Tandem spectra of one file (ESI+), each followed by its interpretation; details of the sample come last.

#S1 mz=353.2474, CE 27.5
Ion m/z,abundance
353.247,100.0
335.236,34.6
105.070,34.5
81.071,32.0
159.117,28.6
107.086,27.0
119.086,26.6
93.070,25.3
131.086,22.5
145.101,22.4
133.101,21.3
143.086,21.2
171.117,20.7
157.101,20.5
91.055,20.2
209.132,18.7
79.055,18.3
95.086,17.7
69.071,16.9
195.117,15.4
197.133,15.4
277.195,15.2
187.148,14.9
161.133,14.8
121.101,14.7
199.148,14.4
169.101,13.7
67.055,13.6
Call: Ion formula C24H33O2+; adduct and structure open. Likely class: Steroids and steroid derivatives. Confidence 0.99.
Peaks: m/z 353.247 precursor; m/z 335.236 C24H31O+ (loss of H2O); m/z 277.195 C21H25+ (loss of C3H8O2); m/z 209.132 C16H17+; m/z 199.148 C15H19+; m/z 197.133 C15H17+; m/z 195.117 C15H15+; m/z 187.148 C14H19+; m/z 171.117 C13H15+; m/z 169.101 C13H13+; m/z 161.133 C12H17+; m/z 159.117 C12H15+; m/z 157.101 C12H13+; m/z 145.101 C11H13+; m/z 143.086 C11H11+; m/z 133.101 C10H13+; m/z 131.086 C10H11+; m/z 121.101 C9H13+; m/z 119.086 C9H11+; m/z 107.086 C8H11+; m/z 105.070 C8H9+; m/z 95.086 C7H11+; m/z 93.070 C7H9+; m/z 91.055 C7H7+; m/z 81.071 C6H9+; m/z 79.055 C6H7+; m/z 69.071 C5H9+; m/z 67.055 C5H7+

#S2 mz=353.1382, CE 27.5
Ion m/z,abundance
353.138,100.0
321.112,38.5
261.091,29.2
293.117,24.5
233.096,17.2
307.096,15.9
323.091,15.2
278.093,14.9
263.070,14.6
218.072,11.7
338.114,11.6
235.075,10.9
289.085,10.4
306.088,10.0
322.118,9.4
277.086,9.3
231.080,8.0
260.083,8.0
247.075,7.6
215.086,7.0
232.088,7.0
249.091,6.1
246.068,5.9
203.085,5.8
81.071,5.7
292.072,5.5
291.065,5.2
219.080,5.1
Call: Ion formula C21H21O5+; adduct and structure open. Confidence 1.00.
Peaks: m/z 353.138 precursor; m/z 338.114 C20H18O5+•; m/z 323.091 C19H15O5+ (loss of C2H6); m/z 321.112 C20H17O4+ (loss of CH4O); m/z 307.096 C19H15O4+ (loss of C2H6O); m/z 306.088 C19H14O4+•; m/z 293.117 C19H17O3+ (loss of C2H4O2); m/z 291.065 C18H11O4+ (loss of C3H10O); m/z 289.085 C19H13O3+ (loss of C2H8O2); m/z 278.093 C18H14O3+•; m/z 277.086 C18H13O3+ (loss of C3H8O2); m/z 263.070 C17H11O3+ (loss of C4H10O2); m/z 261.091 C18H13O2+ (loss of C3H8O3); m/z 260.083 C18H12O2+•; m/z 249.091 C17H13O2+; m/z 247.075 C17H11O2+; m/z 246.068 C17H10O2+•; m/z 235.075 C16H11O2+; m/z 233.096 C17H13O+; m/z 232.088 C17H12O+•; m/z 231.080 C17H11O+; m/z 219.080 C16H11O+; m/z 218.072 C16H10O+•; m/z 215.086 C17H11+; m/z 203.085 C16H11+; m/z 81.071 C6H9+

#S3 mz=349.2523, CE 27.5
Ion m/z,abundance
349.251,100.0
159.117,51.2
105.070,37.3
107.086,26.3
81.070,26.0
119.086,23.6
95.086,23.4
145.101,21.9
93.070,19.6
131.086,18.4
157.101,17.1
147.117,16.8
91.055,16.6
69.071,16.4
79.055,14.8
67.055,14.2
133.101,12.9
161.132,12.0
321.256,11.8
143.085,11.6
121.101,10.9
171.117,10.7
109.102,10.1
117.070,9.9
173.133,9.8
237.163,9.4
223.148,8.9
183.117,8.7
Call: Ion formula C25H33O+; adduct and structure open. Confidence 0.91.
Peaks: m/z 349.251 precursor; m/z 237.163 C18H21+; m/z 223.148 C17H19+; m/z 183.117 C14H15+; m/z 173.133 C13H17+; m/z 171.117 C13H15+; m/z 161.132 C12H17+; m/z 159.117 C12H15+; m/z 157.101 C12H13+; m/z 147.117 C11H15+; m/z 145.101 C11H13+; m/z 143.085 C11H11+; m/z 133.101 C10H13+; m/z 131.086 C10H11+; m/z 121.101 C9H13+; m/z 119.086 C9H11+; m/z 117.070 C9H9+; m/z 109.102 C8H13+; m/z 107.086 C8H11+; m/z 105.070 C8H9+; m/z 95.086 C7H11+; m/z 93.070 C7H9+; m/z 91.055 C7H7+; m/z 81.070 C6H9+; m/z 79.055 C6H7+; m/z 69.071 C5H9+; m/z 67.055 C5H7+
Possible structures (probability): CC(C=O)=CC=CC=C(C)C=CC=C(C)C=CC1C(C)=CC(O)CC1(C)C as [M+H-H2O]+ (0.09); CC(C=O)=CC=CC=C(C)C=CC=C(C)C=CC1C(C)=CC=CC1(C)C as [M+H]+ (in silico) (0.04); CC(C)=CC=CC(C)=CC=CC(C)=CC=CC=C(C)C=CC=C(C)C=O as [M+H]+ (in silico) (0.03); not listed (0.84)

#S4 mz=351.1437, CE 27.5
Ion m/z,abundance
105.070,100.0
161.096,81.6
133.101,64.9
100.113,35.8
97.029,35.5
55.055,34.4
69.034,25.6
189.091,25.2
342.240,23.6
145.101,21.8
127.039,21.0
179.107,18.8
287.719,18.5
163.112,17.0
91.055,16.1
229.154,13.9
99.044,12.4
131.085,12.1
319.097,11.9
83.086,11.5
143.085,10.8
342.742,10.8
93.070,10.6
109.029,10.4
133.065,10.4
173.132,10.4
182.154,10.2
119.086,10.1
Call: Ion formula C18H23O7+; adduct and structure open. Confidence 1.00.
Peaks: m/z 189.091 C12H13O2+; m/z 179.107 C11H15O2+; m/z 173.132 C13H17+; m/z 163.112 C11H15O+; m/z 161.096 C11H13O+; m/z 145.101 C11H13+; m/z 143.085 C11H11+; m/z 133.101 C10H13+; m/z 133.065 C9H9O+; m/z 131.085 C10H11+; m/z 127.039 C6H7O3+; m/z 119.086 C9H11+; m/z 109.029 C6H5O2+; m/z 105.070 C8H9+; m/z 99.044 C5H7O2+; m/z 97.029 C5H5O2+; m/z 93.070 C7H9+; m/z 91.055 C7H7+; m/z 83.086 C6H11+; m/z 69.034 C4H5O+; m/z 55.055 C4H7+

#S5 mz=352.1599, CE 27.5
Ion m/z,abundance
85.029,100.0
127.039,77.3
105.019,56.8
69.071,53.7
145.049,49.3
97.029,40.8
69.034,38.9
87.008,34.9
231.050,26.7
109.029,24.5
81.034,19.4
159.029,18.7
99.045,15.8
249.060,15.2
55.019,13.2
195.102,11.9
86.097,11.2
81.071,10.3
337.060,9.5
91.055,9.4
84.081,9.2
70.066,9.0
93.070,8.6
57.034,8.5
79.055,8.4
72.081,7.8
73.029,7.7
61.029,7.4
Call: Ion C14H26NO9+, likely [M+NH4]+ of C14H22O9; structure open. Confidence 0.96.
Peaks: m/z 249.060 C9H13O8+; m/z 195.102 C11H15O3+; m/z 159.029 C6H7O5+; m/z 145.049 C6H9O4+; m/z 127.039 C6H7O3+; m/z 109.029 C6H5O2+; m/z 105.019 C3H5O4+; m/z 99.045 C5H7O2+; m/z 97.029 C5H5O2+; m/z 93.070 C7H9+; m/z 91.055 C7H7+; m/z 87.008 C3H3O3+; m/z 85.029 C4H5O2+; m/z 81.071 C6H9+; m/z 81.034 C5H5O+; m/z 79.055 C6H7+; m/z 73.029 C3H5O2+; m/z 69.071 C5H9+; m/z 69.034 C4H5O+; m/z 61.029 C2H5O2+; m/z 57.034 C3H5O+; m/z 55.019 C3H3O+
Possible structures for C14H22O9 [M+NH4]+ (probability): CC(C)=CCOC1OC(COC(=O)CC(=O)O)C(O)C(O)C1O (in silico) (0.10); C=CC(C)(C)OC1OC(COC(=O)CC(=O)O)C(O)C(O)C1O (in silico) (0.04); not listed (0.86)

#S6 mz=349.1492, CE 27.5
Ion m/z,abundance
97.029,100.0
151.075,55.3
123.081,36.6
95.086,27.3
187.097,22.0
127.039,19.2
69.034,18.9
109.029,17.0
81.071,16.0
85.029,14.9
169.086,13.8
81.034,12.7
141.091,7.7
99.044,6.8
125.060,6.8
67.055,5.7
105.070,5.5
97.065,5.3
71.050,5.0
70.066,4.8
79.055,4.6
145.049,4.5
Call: Ion C15H25O9+, likely [M+H]+ of C15H24O9; structure open. Confidence 0.85.
Peaks: m/z 187.097 C9H15O4+; m/z 169.086 C9H13O3+; m/z 151.075 C9H11O2+; m/z 145.049 C6H9O4+; m/z 141.091 C8H13O2+; m/z 127.039 C6H7O3+; m/z 125.060 C7H9O2+; m/z 123.081 C8H11O+; m/z 109.029 C6H5O2+; m/z 105.070 C8H9+; m/z 99.044 C5H7O2+; m/z 97.065 C6H9O+; m/z 97.029 C5H5O2+; m/z 95.086 C7H11+; m/z 85.029 C4H5O2+; m/z 81.071 C6H9+; m/z 81.034 C5H5O+; m/z 79.055 C6H7+; m/z 71.050 C4H7O+; m/z 69.034 C4H5O+; m/z 67.055 C5H7+

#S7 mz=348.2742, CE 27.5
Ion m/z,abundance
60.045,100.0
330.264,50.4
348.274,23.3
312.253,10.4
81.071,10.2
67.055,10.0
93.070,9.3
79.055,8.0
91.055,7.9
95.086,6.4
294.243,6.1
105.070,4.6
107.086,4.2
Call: Ion C18H38NO5+, likely [M+H]+ of C18H37NO5; structure open. Confidence 0.99.
Peaks: m/z 348.274 precursor; m/z 330.264 C18H36NO4+ (loss of H2O); m/z 312.253 C18H34NO3+ (loss of 2 H2O); m/z 294.243 C18H32NO2+ (loss of 3 H2O); m/z 107.086 C8H11+; m/z 105.070 C8H9+; m/z 95.086 C7H11+; m/z 93.070 C7H9+; m/z 91.055 C7H7+; m/z 81.071 C6H9+; m/z 79.055 C6H7+; m/z 67.055 C5H7+; m/z 60.045 C2H6NO+

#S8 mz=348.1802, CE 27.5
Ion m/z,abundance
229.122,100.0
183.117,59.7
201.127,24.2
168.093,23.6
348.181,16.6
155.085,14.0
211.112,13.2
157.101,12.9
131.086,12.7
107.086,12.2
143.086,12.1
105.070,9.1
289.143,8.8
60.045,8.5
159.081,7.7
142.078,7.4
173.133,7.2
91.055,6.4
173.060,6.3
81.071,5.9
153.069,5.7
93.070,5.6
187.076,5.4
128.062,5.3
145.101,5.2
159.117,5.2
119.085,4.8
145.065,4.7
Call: Ion formula C19H26NO5+; adduct and structure open. Confidence 0.95.
Peaks: m/z 348.181 precursor; m/z 289.143 C17H21O4+ (loss of C2H5NO); m/z 229.122 C15H17O2+; m/z 211.112 C15H15O+; m/z 201.127 C14H17O+; m/z 187.076 C12H11O2+; m/z 183.117 C14H15+; m/z 173.133 C13H17+; m/z 173.060 C11H9O2+; m/z 168.093 C13H12+•; m/z 159.117 C12H15+; m/z 159.081 C11H11O+; m/z 157.101 C12H13+; m/z 155.085 C12H11+; m/z 153.069 C12H9+; m/z 145.101 C11H13+; m/z 145.065 C10H9O+; m/z 143.086 C11H11+; m/z 131.086 C10H11+; m/z 119.085 C9H11+; m/z 107.086 C8H11+; m/z 105.070 C8H9+; m/z 93.070 C7H9+; m/z 91.055 C7H7+; m/z 81.071 C6H9+; m/z 60.045 C2H6NO+

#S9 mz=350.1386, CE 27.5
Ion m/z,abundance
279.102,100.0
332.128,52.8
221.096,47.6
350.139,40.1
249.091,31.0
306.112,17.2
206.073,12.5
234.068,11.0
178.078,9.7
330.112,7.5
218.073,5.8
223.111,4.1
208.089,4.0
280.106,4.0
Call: Ion formula C21H20NO4+; adduct and structure open. Confidence 0.99.
Peaks: m/z 350.139 precursor; m/z 332.128 C21H18NO3+ (loss of H2O); m/z 306.112 C19H16NO3+ (loss of C2H4O); m/z 279.102 C18H15O3+ (loss of C3H5NO); m/z 249.091 C17H13O2+; m/z 234.068 C16H10O2+•; m/z 223.111 C16H15O+; m/z 221.096 C16H13O+; m/z 206.073 C15H10O+•

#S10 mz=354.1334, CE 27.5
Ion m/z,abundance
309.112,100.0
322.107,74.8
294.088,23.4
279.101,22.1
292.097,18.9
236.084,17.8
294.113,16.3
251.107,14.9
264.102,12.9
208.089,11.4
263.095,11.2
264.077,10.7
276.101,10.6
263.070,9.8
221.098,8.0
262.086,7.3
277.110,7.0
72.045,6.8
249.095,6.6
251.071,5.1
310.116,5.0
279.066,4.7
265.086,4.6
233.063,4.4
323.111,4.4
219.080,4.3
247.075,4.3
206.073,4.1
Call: Ion formula C20H20NO5+; adduct and structure open. Likely class: Aporphines. Confidence 1.00.
Peaks: m/z 322.107 C19H16NO4+ (loss of CH4O); m/z 309.112 C19H17O4+ (loss of CH3NO); m/z 294.113 C18H16NO3+ (loss of C2H4O2); m/z 292.097 C18H14NO3+ (loss of C2H6O2); m/z 279.101 C18H15O3+ (loss of C2H5NO2); m/z 279.066 C17H11O4+ (loss of C3H9NO); m/z 276.101 C18H14NO2+ (loss of C2H6O3); m/z 265.086 C17H13O3+ (loss of C3H7NO2); m/z 264.102 C17H14NO2+ (loss of C3H6O3); m/z 263.095 C17H13NO2+•; m/z 263.070 C17H11O3+ (loss of C3H9NO2); m/z 262.086 C17H12NO2+ (loss of C3H8O3); m/z 251.107 C17H15O2+; m/z 251.071 C16H11O3+; m/z 247.075 C17H11O2+; m/z 236.084 C16H12O2+•; m/z 219.080 C16H11O+; m/z 208.089 C15H12O+•; m/z 72.045 C3H6NO+

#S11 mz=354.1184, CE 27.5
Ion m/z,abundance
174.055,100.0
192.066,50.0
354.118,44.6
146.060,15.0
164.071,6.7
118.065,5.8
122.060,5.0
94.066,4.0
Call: Ion formula C16H20NO8+; adduct and structure open. Confidence 1.00.
Peaks: m/z 354.118 precursor; m/z 192.066 C10H10NO3+; m/z 174.055 C10H8NO2+; m/z 164.071 C9H10NO2+; m/z 146.060 C9H8NO+; m/z 122.060 C7H8NO+; m/z 118.065 C8H8N+; m/z 94.066 C6H8N+

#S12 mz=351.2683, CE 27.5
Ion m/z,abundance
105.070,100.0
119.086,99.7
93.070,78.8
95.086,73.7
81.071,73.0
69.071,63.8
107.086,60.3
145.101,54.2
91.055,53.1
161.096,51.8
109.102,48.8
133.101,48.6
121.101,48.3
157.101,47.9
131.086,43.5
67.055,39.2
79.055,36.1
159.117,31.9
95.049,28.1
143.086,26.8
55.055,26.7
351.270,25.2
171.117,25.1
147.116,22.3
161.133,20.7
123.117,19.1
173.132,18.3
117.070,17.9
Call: Ion formula C25H35O+; adduct and structure open. Likely class: Prenol lipids. Confidence 1.00.
Peaks: m/z 351.270 precursor; m/z 173.132 C13H17+; m/z 171.117 C13H15+; m/z 161.133 C12H17+; m/z 161.096 C11H13O+; m/z 159.117 C12H15+; m/z 157.101 C12H13+; m/z 147.116 C11H15+; m/z 145.101 C11H13+; m/z 143.086 C11H11+; m/z 133.101 C10H13+; m/z 131.086 C10H11+; m/z 123.117 C9H15+; m/z 121.101 C9H13+; m/z 119.086 C9H11+; m/z 117.070 C9H9+; m/z 109.102 C8H13+; m/z 107.086 C8H11+; m/z 105.070 C8H9+; m/z 95.086 C7H11+; m/z 95.049 C6H7O+; m/z 93.070 C7H9+; m/z 91.055 C7H7+; m/z 81.071 C6H9+; m/z 79.055 C6H7+; m/z 69.071 C5H9+; m/z 67.055 C5H7+; m/z 55.055 C4H7+

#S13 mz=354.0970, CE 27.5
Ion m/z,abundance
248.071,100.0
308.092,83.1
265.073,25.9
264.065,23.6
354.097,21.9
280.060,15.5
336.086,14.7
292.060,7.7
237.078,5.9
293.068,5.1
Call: Ion C19H16NO6+, likely [M+H]+ of C19H15NO6; structure open. Confidence 0.96.
Peaks: m/z 354.097 precursor; m/z 336.086 C19H14NO5+ (loss of H2O); m/z 308.092 C18H14NO4+ (loss of CH2O2); m/z 292.060 C17H10NO4+ (loss of C2H6O2); m/z 280.060 C16H10NO4+ (loss of C3H6O2); m/z 265.073 C16H11NO3+•; m/z 264.065 C16H10NO3+ (loss of C3H6O3); m/z 248.071 C16H10NO2+

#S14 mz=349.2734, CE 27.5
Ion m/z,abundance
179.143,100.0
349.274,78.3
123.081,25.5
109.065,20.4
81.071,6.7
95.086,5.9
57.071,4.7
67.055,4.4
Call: Ion formula C22H37O3+; adduct and structure open. Likely class: Fatty Acyls. Confidence 1.00.
Peaks: m/z 349.274 precursor; m/z 179.143 C12H19O+; m/z 123.081 C8H11O+; m/z 109.065 C7H9O+; m/z 95.086 C7H11+; m/z 81.071 C6H9+; m/z 67.055 C5H7+; m/z 57.071 C4H9+

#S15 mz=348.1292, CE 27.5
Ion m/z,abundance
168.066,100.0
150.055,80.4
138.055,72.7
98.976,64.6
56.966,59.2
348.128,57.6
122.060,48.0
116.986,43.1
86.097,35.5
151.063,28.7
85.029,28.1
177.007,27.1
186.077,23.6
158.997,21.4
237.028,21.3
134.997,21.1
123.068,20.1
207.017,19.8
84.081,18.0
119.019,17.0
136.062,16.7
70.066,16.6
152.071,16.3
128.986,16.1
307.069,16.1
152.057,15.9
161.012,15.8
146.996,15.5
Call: Ion C14H22NO9+, likely [M+H]+ of C14H21NO9; structure open. Confidence 0.91.
Peaks: m/z 348.128 precursor; m/z 186.077 C8H12NO4+; m/z 168.066 C8H10NO3+; m/z 152.071 C8H10NO2+; m/z 151.063 C8H9NO2+•; m/z 150.055 C8H8NO2+; m/z 138.055 C7H8NO2+; m/z 123.068 C7H9NO+•; m/z 122.060 C7H8NO+; m/z 86.097 C5H12N+; m/z 85.029 C4H5O2+; m/z 84.081 C5H10N+; m/z 70.066 C4H8N+

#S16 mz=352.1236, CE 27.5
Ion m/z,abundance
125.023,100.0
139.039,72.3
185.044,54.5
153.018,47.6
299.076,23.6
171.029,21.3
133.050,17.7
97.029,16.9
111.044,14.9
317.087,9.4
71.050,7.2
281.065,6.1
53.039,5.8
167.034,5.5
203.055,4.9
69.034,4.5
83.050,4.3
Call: Ion formula C13H22NO10+; adduct and structure open. Confidence 0.98.
Peaks: m/z 317.087 C13H17O9+ (loss of H2O + NH3); m/z 299.076 C13H15O8+ (loss of 2 H2O + NH3); m/z 203.055 C8H11O6+; m/z 185.044 C8H9O5+; m/z 171.029 C7H7O5+; m/z 167.034 C8H7O4+; m/z 153.018 C7H5O4+; m/z 139.039 C7H7O3+; m/z 133.050 C5H9O4+; m/z 125.023 C6H5O3+; m/z 111.044 C6H7O2+; m/z 97.029 C5H5O2+; m/z 83.050 C5H7O+; m/z 71.050 C4H7O+; m/z 69.034 C4H5O+; m/z 53.039 C4H5+

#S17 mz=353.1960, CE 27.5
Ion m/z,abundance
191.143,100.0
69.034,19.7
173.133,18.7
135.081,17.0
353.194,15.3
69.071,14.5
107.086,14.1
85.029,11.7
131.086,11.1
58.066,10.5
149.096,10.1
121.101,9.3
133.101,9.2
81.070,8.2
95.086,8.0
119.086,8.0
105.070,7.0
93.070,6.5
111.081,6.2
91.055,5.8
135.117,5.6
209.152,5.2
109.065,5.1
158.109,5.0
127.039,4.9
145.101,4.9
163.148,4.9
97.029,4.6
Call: Ion formula C19H29O6+; adduct and structure open. Confidence 0.99.
Peaks: m/z 353.194 precursor; m/z 191.143 C13H19O+; m/z 173.133 C13H17+; m/z 163.148 C12H19+; m/z 149.096 C10H13O+; m/z 145.101 C11H13+; m/z 135.117 C10H15+; m/z 135.081 C9H11O+; m/z 133.101 C10H13+; m/z 131.086 C10H11+; m/z 127.039 C6H7O3+; m/z 121.101 C9H13+; m/z 119.086 C9H11+; m/z 111.081 C7H11O+; m/z 109.065 C7H9O+; m/z 107.086 C8H11+; m/z 105.070 C8H9+; m/z 97.029 C5H5O2+; m/z 95.086 C7H11+; m/z 93.070 C7H9+; m/z 91.055 C7H7+; m/z 85.029 C4H5O2+; m/z 81.070 C6H9+; m/z 69.071 C5H9+; m/z 69.034 C4H5O+

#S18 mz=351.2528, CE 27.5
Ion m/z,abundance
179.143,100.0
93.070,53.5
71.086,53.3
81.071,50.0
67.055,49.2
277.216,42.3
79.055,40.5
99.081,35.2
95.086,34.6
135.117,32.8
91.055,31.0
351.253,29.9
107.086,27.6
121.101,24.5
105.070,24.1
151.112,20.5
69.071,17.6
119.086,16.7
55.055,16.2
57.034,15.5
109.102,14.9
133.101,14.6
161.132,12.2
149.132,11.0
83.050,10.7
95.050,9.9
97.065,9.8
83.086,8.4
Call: Ion formula C21H35O4+; adduct and structure open. Confidence 1.00.
Peaks: m/z 351.253 precursor; m/z 277.216 C18H29O2+ (loss of C3H6O2); m/z 179.143 C12H19O+; m/z 161.132 C12H17+; m/z 151.112 C10H15O+; m/z 149.132 C11H17+; m/z 135.117 C10H15+; m/z 133.101 C10H13+; m/z 121.101 C9H13+; m/z 119.086 C9H11+; m/z 109.102 C8H13+; m/z 107.086 C8H11+; m/z 105.070 C8H9+; m/z 99.081 C6H11O+; m/z 97.065 C6H9O+; m/z 95.086 C7H11+; m/z 95.050 C6H7O+; m/z 93.070 C7H9+; m/z 91.055 C7H7+; m/z 83.086 C6H11+; m/z 83.050 C5H7O+; m/z 81.071 C6H9+; m/z 79.055 C6H7+; m/z 71.086 C5H11+; m/z 69.071 C5H9+; m/z 67.055 C5H7+; m/z 57.034 C3H5O+; m/z 55.055 C4H7+

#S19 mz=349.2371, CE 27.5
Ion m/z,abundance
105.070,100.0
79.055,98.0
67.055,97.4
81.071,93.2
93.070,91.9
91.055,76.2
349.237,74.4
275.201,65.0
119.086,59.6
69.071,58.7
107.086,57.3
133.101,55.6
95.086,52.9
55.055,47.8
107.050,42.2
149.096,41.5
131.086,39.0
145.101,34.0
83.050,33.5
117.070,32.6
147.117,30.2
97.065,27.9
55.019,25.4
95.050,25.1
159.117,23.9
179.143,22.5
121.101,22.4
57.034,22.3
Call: Ion formula C21H33O4+; adduct and structure open. Confidence 1.00.
Peaks: m/z 349.237 precursor; m/z 275.201 C18H27O2+ (loss of C3H6O2); m/z 179.143 C12H19O+; m/z 159.117 C12H15+; m/z 149.096 C10H13O+; m/z 147.117 C11H15+; m/z 145.101 C11H13+; m/z 133.101 C10H13+; m/z 131.086 C10H11+; m/z 121.101 C9H13+; m/z 119.086 C9H11+; m/z 117.070 C9H9+; m/z 107.086 C8H11+; m/z 107.050 C7H7O+; m/z 105.070 C8H9+; m/z 97.065 C6H9O+; m/z 95.086 C7H11+; m/z 95.050 C6H7O+; m/z 93.070 C7H9+; m/z 91.055 C7H7+; m/z 83.050 C5H7O+; m/z 81.071 C6H9+; m/z 79.055 C6H7+; m/z 69.071 C5H9+; m/z 67.055 C5H7+; m/z 57.034 C3H5O+; m/z 55.055 C4H7+; m/z 55.019 C3H3O+
Possible structures for C21H34O5 [M+H-H2O]+ (probability): CCC=CCC1C(=O)C=CC1CCCCCCCC(=O)OCC(O)CO (0.38); not listed (0.62)

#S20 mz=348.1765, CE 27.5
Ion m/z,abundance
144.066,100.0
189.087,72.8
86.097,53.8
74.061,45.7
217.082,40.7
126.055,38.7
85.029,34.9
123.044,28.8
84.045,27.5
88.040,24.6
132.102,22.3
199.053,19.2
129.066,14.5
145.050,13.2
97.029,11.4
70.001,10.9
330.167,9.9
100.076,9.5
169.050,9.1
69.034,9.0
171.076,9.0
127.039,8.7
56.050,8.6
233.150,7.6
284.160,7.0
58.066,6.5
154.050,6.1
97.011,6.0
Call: Ion C14H26N3O7+, likely [M+H]+ of C14H25N3O7; structure open. Confidence 0.96.
Peaks: m/z 330.167 C14H24N3O6+ (loss of H2O); m/z 284.160 C13H22N3O4+ (loss of CH2O2 + H2O); m/z 233.150 C10H21N2O4+; m/z 217.082 C8H13N2O5+; m/z 189.087 C7H13N2O4+; m/z 171.076 C7H11N2O3+; m/z 169.050 C8H9O4+; m/z 154.050 C7H8NO3+; m/z 145.050 C6H9O4+; m/z 144.066 C6H10NO3+; m/z 132.102 C6H14NO2+; m/z 129.066 C5H9N2O2+; m/z 127.039 C6H7O3+; m/z 126.055 C6H8NO2+; m/z 123.044 C7H7O2+; m/z 100.076 C5H10NO+; m/z 97.029 C5H5O2+; m/z 88.040 C3H6NO2+; m/z 86.097 C5H12N+; m/z 85.029 C4H5O2+; m/z 84.045 C4H6NO+; m/z 74.061 C3H8NO+; m/z 69.034 C4H5O+; m/z 58.066 C3H8N+; m/z 56.050 C3H6N+
Possible structures for C14H25N3O7 [M+H]+ (probability): Asp-Thr-Leu, CC(C)CC(NC(=O)C(NC(=O)C(N)CC(=O)O)C(C)O)C(=O)O (0.09); Asp-Thr-Ile, CCC(C)C(NC(=O)C(NC(=O)C(N)CC(=O)O)C(C)O)C(=O)O (0.08); not listed (0.83)

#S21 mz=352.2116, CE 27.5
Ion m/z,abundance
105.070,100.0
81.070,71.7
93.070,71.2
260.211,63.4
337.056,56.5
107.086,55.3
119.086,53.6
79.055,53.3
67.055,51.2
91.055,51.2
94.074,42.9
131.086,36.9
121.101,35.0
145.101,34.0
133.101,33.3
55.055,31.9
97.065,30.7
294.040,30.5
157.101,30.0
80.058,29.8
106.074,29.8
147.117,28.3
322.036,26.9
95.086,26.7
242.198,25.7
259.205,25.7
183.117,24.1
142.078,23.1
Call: Ion C19H30NO5+, likely [M+NH4]+ of C19H26O5; structure open. Confidence 0.97.
Peaks: m/z 259.205 C18H27O+ (loss of CH3NO4); m/z 183.117 C14H15+; m/z 157.101 C12H13+; m/z 147.117 C11H15+; m/z 145.101 C11H13+; m/z 142.078 C11H10+•; m/z 133.101 C10H13+; m/z 131.086 C10H11+; m/z 121.101 C9H13+; m/z 119.086 C9H11+; m/z 107.086 C8H11+; m/z 105.070 C8H9+; m/z 97.065 C6H9O+; m/z 95.086 C7H11+; m/z 93.070 C7H9+; m/z 91.055 C7H7+; m/z 81.070 C6H9+; m/z 79.055 C6H7+; m/z 67.055 C5H7+; m/z 55.055 C4H7+

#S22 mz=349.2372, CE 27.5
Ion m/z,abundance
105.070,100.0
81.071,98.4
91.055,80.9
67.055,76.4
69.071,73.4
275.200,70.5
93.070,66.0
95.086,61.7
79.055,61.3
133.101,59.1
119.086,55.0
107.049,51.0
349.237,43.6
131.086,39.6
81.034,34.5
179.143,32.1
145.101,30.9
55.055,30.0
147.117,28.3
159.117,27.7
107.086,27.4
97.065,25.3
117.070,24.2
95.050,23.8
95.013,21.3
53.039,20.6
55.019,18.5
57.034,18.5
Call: Ion formula C21H33O4+; adduct and structure open. Confidence 1.00.
Peaks: m/z 349.237 precursor; m/z 275.200 C18H27O2+ (loss of C3H6O2); m/z 179.143 C12H19O+; m/z 159.117 C12H15+; m/z 147.117 C11H15+; m/z 145.101 C11H13+; m/z 133.101 C10H13+; m/z 131.086 C10H11+; m/z 119.086 C9H11+; m/z 117.070 C9H9+; m/z 107.086 C8H11+; m/z 107.049 C7H7O+; m/z 105.070 C8H9+; m/z 97.065 C6H9O+; m/z 95.086 C7H11+; m/z 95.050 C6H7O+; m/z 95.013 C5H3O2+; m/z 93.070 C7H9+; m/z 91.055 C7H7+; m/z 81.071 C6H9+; m/z 81.034 C5H5O+; m/z 79.055 C6H7+; m/z 69.071 C5H9+; m/z 67.055 C5H7+; m/z 57.034 C3H5O+; m/z 55.055 C4H7+; m/z 55.019 C3H3O+; m/z 53.039 C4H5+
Possible structures for C21H34O5 [M+H-H2O]+ (probability): CCC=CCC1C(=O)C=CC1CCCCCCCC(=O)OCC(O)CO (0.38); not listed (0.62)

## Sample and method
Source given for the study: Liriodendron chinense
MS platform: Q Exactive
Dataset: Reference metabolome of Liriodendron chinense, several tissues, redundant spectra removed
